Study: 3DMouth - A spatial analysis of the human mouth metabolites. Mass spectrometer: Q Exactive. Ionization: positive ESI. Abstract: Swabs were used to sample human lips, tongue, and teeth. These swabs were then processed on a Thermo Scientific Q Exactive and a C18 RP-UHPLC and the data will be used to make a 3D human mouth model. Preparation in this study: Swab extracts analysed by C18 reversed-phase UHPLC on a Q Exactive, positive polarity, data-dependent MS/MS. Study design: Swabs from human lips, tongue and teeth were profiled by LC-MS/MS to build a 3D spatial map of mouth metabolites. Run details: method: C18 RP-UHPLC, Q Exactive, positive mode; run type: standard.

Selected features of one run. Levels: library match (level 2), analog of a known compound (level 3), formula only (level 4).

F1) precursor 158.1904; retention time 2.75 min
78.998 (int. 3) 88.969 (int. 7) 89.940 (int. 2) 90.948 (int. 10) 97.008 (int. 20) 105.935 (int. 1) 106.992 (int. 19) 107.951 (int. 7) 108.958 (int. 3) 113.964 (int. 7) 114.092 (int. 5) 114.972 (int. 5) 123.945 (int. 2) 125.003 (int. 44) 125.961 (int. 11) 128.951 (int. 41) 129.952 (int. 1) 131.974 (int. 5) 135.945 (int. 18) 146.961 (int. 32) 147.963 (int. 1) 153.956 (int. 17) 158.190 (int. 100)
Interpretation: Not annotated.

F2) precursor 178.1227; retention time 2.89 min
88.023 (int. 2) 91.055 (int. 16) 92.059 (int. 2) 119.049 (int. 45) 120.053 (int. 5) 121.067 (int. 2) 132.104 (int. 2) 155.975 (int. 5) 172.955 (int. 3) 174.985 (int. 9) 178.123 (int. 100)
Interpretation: The ion is C11H16NO+. (p = 1.00).
Annotated peaks: 178.123: C11H16NO+ precursor | 119.049: C8H7O+ loss of C3H9N | 91.055: C7H7+ loss of C4H9NO

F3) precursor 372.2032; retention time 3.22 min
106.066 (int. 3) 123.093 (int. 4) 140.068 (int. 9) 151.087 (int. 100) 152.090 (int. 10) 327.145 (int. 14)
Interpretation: No annotation.

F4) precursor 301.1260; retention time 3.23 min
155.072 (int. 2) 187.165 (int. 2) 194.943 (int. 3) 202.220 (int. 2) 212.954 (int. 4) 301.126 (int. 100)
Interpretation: Unassigned.

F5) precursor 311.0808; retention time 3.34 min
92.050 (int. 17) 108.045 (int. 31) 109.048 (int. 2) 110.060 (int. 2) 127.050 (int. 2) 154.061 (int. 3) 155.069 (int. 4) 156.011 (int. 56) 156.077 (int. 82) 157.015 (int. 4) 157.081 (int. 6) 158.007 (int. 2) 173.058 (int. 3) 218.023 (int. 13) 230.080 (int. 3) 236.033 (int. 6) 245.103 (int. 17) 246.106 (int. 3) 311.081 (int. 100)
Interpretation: Level 2: Sulfadimethoxine | C12H14N4O4S | [M+H]+ | COc1cc(NS(=O)(=O)c2ccc(N)cc2)nc(OC)n1 The spectrum does not separate it from Sulfadoxine (COc1ncnc(NS(=O)(=O)c2ccc(N)cc2)c1OC). Class: Benzenoids / Benzene and substituted derivatives.
Annotated peaks: 311.081: C12H15N4O4S+ precursor | 245.103: C12H13N4O2+ loss of H2O2S | 218.023: C6H8N3O4S+ loss of C6H7N | 156.077: C6H10N3O2+ | 156.011: C6H6NO2S+ | 154.061: C6H8N3O2+ | 127.050: C5H7N2O2+ | 110.060: C6H8NO+ | 108.045: C6H6NO+ | 92.050: C6H6N+

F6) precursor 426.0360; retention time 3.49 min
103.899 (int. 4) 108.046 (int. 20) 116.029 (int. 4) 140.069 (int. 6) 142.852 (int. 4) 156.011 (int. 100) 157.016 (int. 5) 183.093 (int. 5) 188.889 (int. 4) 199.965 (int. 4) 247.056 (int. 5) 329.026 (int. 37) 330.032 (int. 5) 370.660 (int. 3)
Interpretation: C15H16N5O4S3+; most likely C15H15N5O4S3 as [M+H]+. No structure assigned. Class: Benzene and substituted derivatives. (p = 0.97).
Structure candidates for C15H15N5O4S3 [M+H]+, most likely first: 0.22 Cc1nnc(NS(=O)(=O)c2ccc(NS(=O)(=O)c3ccc(N)cc3)cc2)s1 (in silico) | 0.78 none of these
Annotated peaks: 329.026: C10H11N5O4S2+• | 247.056: C12H11N2O2S+ | 156.011: C6H6NO2S+

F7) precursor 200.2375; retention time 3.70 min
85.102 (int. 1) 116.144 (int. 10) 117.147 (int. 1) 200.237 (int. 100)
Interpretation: The ion is C13H30N+. Class: Organonitrogen compounds. (p = 1.00).
Annotated peaks: 200.237: C13H30N+ precursor | 116.144: C7H18N+ loss of C6H12 | 85.102: C6H13+

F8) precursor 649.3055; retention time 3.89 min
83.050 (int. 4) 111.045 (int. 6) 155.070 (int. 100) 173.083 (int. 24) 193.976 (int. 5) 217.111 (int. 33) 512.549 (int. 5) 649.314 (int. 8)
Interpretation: Not annotated.

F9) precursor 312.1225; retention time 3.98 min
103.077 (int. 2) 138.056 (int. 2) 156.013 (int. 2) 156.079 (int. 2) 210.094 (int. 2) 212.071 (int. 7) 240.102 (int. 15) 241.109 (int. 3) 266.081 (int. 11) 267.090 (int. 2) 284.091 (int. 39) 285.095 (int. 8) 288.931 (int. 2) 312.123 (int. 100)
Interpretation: C18H18NO4+; most likely C18H17NO4 as [M+H]+. No structure assigned. (p = 0.92).
Annotated peaks: 312.123: C18H18NO4+ precursor | 284.091: C16H14NO4+ loss of C2H4 | 266.081: C16H12NO3+ loss of C2H6O | 240.102: C15H14NO2+ loss of C3H4O2 | 212.071: C13H10NO2+ | 138.056: C7H8NO2+ | 103.077: C5H11O2+

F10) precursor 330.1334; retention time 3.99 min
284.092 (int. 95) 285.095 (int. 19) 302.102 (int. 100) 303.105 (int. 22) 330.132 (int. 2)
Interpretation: C18H20NO5+; most likely C18H19NO5 as [M+H]+. No structure assigned. (p = 0.97).
Annotated peaks: 330.132: C18H20NO5+ precursor | 302.102: C16H16NO5+ loss of C2H4 | 284.092: C16H14NO4+ loss of C2H6O

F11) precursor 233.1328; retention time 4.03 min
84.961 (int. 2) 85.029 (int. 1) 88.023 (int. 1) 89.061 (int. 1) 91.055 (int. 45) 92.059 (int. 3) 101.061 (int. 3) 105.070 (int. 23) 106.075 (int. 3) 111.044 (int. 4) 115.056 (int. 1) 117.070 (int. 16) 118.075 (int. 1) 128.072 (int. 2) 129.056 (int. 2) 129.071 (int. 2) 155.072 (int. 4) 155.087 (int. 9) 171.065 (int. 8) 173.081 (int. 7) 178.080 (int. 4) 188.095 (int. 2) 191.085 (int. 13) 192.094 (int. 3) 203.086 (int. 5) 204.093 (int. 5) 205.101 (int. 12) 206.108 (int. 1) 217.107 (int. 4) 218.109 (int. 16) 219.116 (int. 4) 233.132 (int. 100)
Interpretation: The ion is C18H17+. (p = 1.00).
Structure candidates, most likely first: 0.11 C=CC=C1c2ccccc2CCc2ccccc21 as [M+H]+ | 0.03 OCCC=C1c2ccccc2CCc2ccccc21 as [M+H-H2O]+ | 0.86 none of these
Annotated peaks: 233.132: C18H17+ precursor | 218.109: C17H14+• | 205.101: C16H13+ loss of C2H4 | 204.093: C16H12+• | 203.086: C16H11+ loss of C2H6 | 191.085: C15H11+ loss of C3H6 | 129.071: C10H9+ | 117.070: C9H9+ | 105.070: C8H9+ | 91.055: C7H7+

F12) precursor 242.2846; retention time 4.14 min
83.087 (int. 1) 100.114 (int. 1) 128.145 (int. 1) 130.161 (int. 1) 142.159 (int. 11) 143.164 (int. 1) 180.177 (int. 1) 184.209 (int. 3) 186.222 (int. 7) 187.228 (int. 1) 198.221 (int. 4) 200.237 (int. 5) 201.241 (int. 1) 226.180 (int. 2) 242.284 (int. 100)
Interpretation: The ion is C16H36N+. Class: Organonitrogen compounds. (p = 0.90).
Annotated peaks: 242.284: C16H36N+ precursor | 200.237: C13H30N+ loss of C3H6 | 198.221: C13H28N+ loss of C3H8 | 186.222: C12H28N+ loss of C4H8 | 142.159: C9H20N+ | 130.161: C8H20N+ | 128.145: C8H18N+ | 100.114: C6H14N+ | 83.087: C6H11+

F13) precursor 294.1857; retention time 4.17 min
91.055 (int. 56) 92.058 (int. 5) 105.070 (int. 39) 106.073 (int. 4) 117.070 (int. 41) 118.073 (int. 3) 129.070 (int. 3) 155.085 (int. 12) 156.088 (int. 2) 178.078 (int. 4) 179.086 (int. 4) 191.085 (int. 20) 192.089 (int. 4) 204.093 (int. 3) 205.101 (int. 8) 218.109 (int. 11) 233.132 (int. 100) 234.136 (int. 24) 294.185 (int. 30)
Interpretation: The ion is C20H24NO+. Class: Dibenzocycloheptenes. (p = 1.00).
Annotated peaks: 294.185: C20H24NO+ precursor | 233.132: C18H17+ loss of C2H7NO | 218.109: C17H14+• | 205.101: C16H13+ loss of C4H11NO | 191.085: C15H11+ | 155.085: C12H11+ | 117.070: C9H9+ | 105.070: C8H9+ | 91.055: C7H7+

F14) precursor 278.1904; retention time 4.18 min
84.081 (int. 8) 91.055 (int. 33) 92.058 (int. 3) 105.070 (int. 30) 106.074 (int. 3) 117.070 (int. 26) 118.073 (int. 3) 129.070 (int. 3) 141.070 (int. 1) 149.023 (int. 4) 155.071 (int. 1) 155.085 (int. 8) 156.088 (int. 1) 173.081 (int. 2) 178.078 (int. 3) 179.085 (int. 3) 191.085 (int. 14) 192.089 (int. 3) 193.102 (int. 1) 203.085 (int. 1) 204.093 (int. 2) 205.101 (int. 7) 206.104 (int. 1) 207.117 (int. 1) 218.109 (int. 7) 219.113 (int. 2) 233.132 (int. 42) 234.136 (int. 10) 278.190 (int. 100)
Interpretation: The ion is C20H24N+. Class: Dibenzocycloheptenes. (p = 1.00).
Annotated peaks: 278.190: C20H24N+ precursor | 233.132: C18H17+ loss of C2H7N | 218.109: C17H14+• | 205.101: C16H13+ loss of C4H11N | 191.085: C15H11+ loss of C5H13N | 155.085: C12H11+ | 129.070: C10H9+ | 117.070: C9H9+ | 105.070: C8H9+ | 91.055: C7H7+ | 84.081: C5H10N+

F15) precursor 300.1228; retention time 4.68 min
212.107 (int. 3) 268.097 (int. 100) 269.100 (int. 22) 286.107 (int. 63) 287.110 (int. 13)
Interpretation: C17H18NO4+; most likely C17H17NO4 as [M+H]+. No structure assigned. (p = 0.97).
Structure candidates for C17H17NO4 [M+H]+, most likely first: 0.20 COC(=O)c1cc2cc3c4c(c2oc1=O)CCCN4CCC3 (in silico) | 0.80 none of these
Annotated peaks: 286.107: C16H16NO4+ loss of CH2 | 268.097: C16H14NO3+ loss of CH4O

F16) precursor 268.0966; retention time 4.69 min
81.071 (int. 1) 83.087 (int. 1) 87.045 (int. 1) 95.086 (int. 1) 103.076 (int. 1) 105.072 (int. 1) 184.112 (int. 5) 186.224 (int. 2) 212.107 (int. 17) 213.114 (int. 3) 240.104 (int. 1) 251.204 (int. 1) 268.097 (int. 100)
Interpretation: The ion is C16H14NO3+. Class: Coumarins and derivatives. (p = 0.99).
Structure candidates for C16H15NO4 [M+H-H2O]+, most likely first: 0.30 Coumarin 343, O=C(O)c1cc2cc3c4c(c2oc1=O)CCCN4CCC3 | 0.70 none of these
Annotated peaks: 268.097: C16H14NO3+ precursor | 240.104: C15H14NO2+ loss of CO | 212.107: C14H14NO+ loss of C2O2 | 184.112: C13H14N+ loss of C3O3 | 87.045: C4H7O2+ | 81.071: C6H9+

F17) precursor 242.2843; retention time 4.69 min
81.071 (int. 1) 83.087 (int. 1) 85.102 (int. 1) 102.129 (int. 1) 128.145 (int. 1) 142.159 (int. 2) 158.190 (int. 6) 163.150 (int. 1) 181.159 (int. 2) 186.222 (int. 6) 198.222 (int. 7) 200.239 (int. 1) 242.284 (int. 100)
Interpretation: The ion is C16H36N+. Class: Organonitrogen compounds. (p = 0.99).
Annotated peaks: 242.284: C16H36N+ precursor | 200.239: C13H30N+ loss of C3H6 | 198.222: C13H28N+ loss of C3H8 | 186.222: C12H28N+ loss of C4H8 | 158.190: C10H24N+ loss of C6H12 | 142.159: C9H20N+ | 102.129: C6H16N+ | 85.102: C6H13+ | 83.087: C6H11+

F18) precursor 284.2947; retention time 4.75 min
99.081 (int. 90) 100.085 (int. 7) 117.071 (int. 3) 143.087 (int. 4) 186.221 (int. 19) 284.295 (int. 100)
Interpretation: C18H38NO+; most likely C18H37NO as [M+H]+. No structure assigned. (p = 0.92).
Annotated peaks: 284.295: C18H38NO+ precursor | 186.221: C12H28N+ loss of C6H10O | 99.081: C6H11O+
